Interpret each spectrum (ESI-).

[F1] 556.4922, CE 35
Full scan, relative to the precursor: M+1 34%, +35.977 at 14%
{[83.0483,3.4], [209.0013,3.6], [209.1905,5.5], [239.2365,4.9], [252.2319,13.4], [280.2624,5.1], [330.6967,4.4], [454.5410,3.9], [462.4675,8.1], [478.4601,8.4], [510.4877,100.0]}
Composition C33H66NO5-; not identified further. Class: Sphingolipids. (p = 1.00). Retention time: 427 s.
Peaks:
- m/z 209.1905 C14H25O-
- m/z 239.2365 C16H31O-
- m/z 252.2319 C16H30NO-
- m/z 280.2624 C18H34NO-
- m/z 478.4601 C31H60NO2-
- m/z 510.4877 C32H64NO3-

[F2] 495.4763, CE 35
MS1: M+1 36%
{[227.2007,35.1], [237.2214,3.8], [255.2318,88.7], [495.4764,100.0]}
Ion C32H63O3-, likely [M-H]- of C32H64O3; structure open. Class: Fatty Acyls. (p = 0.92). Retention time: 435 s.
Structure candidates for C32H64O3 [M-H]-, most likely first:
- 0.06 12-hydroxyoctadecyl tetradecanoate, CCCCCCCCCCCCCC(=O)OCCCCCCCCCCCC(O)CCCCCC
- 0.04 7-hydroxyoctadecyl tetradecanoate, CCCCCCCCCCCCCC(=O)OCCCCCCC(O)CCCCCCCCCCC
- 0.90 none of these
Peaks:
- m/z 227.2007 C14H27O2-
- m/z 237.2214 C16H29O-
- m/z 255.2318 C16H31O2-
- m/z 495.4764 C32H63O3- (precursor)

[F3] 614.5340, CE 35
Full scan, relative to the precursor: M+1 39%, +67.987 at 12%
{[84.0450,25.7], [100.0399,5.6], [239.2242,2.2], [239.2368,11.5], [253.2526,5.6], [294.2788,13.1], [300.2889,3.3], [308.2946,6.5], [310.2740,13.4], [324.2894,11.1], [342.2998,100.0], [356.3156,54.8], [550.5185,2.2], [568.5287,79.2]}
Composition C36H72NO6-; not identified further. Class: Sphingolipids. (p = 1.00). Retention time: 438 s.
Peaks:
- m/z 84.0450 C4H6NO-
- m/z 100.0399 C4H6NO2-
- m/z 239.2368 C16H31O-
- m/z 253.2526 C17H33O-
- m/z 294.2788 C19H36NO-
- m/z 308.2946 C20H38NO-
- m/z 310.2740 C19H36NO2-
- m/z 324.2894 C20H38NO2-
- m/z 342.2998 C20H40NO3-
- m/z 356.3156 C21H42NO3-
- m/z 568.5287 C35H70NO4-

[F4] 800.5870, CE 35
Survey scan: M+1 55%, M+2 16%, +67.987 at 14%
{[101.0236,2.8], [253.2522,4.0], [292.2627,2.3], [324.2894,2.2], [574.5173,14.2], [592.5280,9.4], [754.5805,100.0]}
Composition C44H82NO11-; not identified further. Class: Sphingolipids. (p = 0.98). Retention time: 439 s.
Peaks:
- m/z 253.2522 C17H33O-
- m/z 574.5173 C37H68NO3-
- m/z 592.5280 C37H70NO4-
- m/z 754.5805 C43H80NO9-

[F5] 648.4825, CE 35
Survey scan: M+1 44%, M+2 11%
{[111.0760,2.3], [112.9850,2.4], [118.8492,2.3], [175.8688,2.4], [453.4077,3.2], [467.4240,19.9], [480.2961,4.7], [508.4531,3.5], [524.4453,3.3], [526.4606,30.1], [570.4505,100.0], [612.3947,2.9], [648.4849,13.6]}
Ion C38H66NO7-; neutral C38H67NO7, RDBE 6; structure open. Retention time: 440 s.
Peaks:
- m/z 467.4240 C33H55O-
- m/z 526.4606 C35H60NO2-
- m/z 570.4505 C36H60NO4-
- m/z 648.4849 C38H66NO7- (precursor)

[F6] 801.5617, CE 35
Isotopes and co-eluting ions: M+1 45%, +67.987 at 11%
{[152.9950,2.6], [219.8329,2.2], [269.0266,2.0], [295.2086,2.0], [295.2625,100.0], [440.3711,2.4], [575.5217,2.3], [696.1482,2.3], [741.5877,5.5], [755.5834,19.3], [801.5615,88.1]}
Fragments are those of a phosphatidylglycerol (or its isomer BMP). Mass fits PG 19:1_19:1, C44H83O10P, as [M-H]-. Retention time: 444 s.
Peaks:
- m/z 295.2625 C19H35O2-
- m/z 801.5615 C44H82O10P- (precursor)

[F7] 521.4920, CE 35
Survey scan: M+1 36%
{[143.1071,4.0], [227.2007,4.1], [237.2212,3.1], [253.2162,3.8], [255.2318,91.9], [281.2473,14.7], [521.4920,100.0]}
Composition C34H65O3-; not identified further. Class: Fatty Acyls. (p = 1.00). Retention time: 445 s.
Peaks:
- m/z 143.1071 C8H15O2-
- m/z 227.2007 C14H27O2-
- m/z 253.2162 C16H29O2-
- m/z 255.2318 C16H31O2-
- m/z 281.2473 C18H33O2-
- m/z 521.4920 C34H65O3- (precursor)

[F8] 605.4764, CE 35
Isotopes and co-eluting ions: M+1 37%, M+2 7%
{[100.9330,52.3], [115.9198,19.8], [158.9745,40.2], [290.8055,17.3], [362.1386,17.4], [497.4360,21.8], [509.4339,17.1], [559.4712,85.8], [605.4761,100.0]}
No annotation. Retention time: 448 s.

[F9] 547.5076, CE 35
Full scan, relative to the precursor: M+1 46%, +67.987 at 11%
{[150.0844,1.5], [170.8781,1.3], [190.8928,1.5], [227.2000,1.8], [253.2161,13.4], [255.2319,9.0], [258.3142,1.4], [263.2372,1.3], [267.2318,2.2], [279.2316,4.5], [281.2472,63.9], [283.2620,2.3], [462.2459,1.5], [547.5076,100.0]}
Ion C36H67O3-, likely [M-H]- of C36H68O3; structure open. (p = 0.98). Retention time: 454 s.
Peaks:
- m/z 253.2161 C16H29O2-
- m/z 255.2319 C16H31O2-
- m/z 279.2316 C18H31O2-
- m/z 281.2472 C18H33O2-
- m/z 547.5076 C36H67O3- (precursor)

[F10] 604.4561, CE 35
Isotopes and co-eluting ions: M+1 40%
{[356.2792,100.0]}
C36H62NO6- fits the precursor and fragments; [M-H]- of C36H63NO6. Structure not assigned. Retention time: 477 s.
Peaks:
- m/z 356.2792 C20H38NO4-

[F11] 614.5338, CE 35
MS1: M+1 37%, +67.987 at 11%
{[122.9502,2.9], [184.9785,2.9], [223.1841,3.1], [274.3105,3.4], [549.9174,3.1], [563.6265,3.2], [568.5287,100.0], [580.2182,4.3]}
Composition C36H72NO6-; not identified further. (p = 0.94). Retention time: 479 s.
Peaks:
- m/z 568.5287 C35H70NO4-

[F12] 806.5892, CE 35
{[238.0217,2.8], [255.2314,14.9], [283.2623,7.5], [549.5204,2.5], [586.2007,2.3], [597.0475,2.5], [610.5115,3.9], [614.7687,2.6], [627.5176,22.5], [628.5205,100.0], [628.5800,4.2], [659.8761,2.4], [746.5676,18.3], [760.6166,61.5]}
Lipid PC 34:0 (C42H84NO8P, [M+HCOO]-); chains and positions are not fixed. (p = 0.93). Retention time: 493 s.
Peaks:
- m/z 255.2314 C16H31O2-
- m/z 283.2623 C18H35O2-
- m/z 627.5176 C37H71O7-
- m/z 746.5676 C41H81NO8P-

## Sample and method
Species: Homo sapiens
Mass spectrometer: Obitrap ID-X Tribrid
This injection: material: tibial bone; time: 872 days post-mortem; method: HILIC, negative ESI, metabolomics; decomposition stage: Skeletonised; clinical group: deceased body donor
Title: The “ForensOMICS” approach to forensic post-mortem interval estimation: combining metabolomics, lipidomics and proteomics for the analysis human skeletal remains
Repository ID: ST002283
